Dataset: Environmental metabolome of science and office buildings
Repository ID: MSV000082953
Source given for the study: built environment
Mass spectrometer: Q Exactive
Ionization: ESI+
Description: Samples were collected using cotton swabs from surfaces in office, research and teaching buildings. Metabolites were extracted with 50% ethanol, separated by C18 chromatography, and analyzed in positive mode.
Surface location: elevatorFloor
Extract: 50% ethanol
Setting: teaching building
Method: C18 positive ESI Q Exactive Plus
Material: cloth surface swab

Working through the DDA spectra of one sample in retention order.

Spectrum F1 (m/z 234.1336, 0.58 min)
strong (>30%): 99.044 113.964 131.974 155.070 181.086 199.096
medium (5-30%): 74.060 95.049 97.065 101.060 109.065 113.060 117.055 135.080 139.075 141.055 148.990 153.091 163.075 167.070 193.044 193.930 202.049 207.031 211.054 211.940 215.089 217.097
Composition C10H20NO5+; not identified further. (p = 0.99).
Assigned peaks: 199.096: C10H15O4+; 181.086: C10H13O3+; 167.070: C9H11O3+; 163.075: C10H11O2+; 155.070: C8H11O3+; 153.091: C9H13O2+; 141.055: C7H9O3+; 139.075: C8H11O2+; 135.080: C9H11O+; 117.055: C5H9O3+; 113.060: C6H9O2+; 109.065: C7H9O+; 101.060: C5H9O2+; 99.044: C5H7O2+; 97.065: C6H9O+; 95.049: C6H7O+

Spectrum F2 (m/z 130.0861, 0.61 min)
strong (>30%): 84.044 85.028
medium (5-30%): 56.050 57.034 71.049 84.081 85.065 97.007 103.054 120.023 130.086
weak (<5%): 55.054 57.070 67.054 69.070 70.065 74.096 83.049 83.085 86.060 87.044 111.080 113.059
Composition C6H12NO2+; not identified further. (p = 1.00).
Assigned peaks: 130.086: C6H12NO2+ precursor; 85.065: C5H9O+; 85.028: C4H5O2+; 84.081: C5H10N+; 84.044: C4H6NO+; 71.049: C4H7O+; 57.034: C3H5O+; 56.050: C3H6N+

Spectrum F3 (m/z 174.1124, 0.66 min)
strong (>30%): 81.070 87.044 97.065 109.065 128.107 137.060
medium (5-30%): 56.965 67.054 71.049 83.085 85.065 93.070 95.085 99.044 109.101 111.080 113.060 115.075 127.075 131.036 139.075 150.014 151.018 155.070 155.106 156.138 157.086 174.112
Composition C8H16NO3+; not identified further. (p = 0.99).
Assigned peaks: 174.112: C8H16NO3+ precursor; 157.086: C8H13O3+; 139.075: C8H11O2+; 127.075: C7H11O2+; 115.075: C6H11O2+; 113.060: C6H9O2+; 111.080: C7H11O+; 109.065: C7H9O+; 99.044: C5H7O2+; 97.065: C6H9O+; 95.085: C7H11+; 93.070: C7H9+; 87.044: C4H7O2+; 85.065: C5H9O+; 83.085: C6H11+; 81.070: C6H9+; 71.049: C4H7O+; 67.054: C5H7+
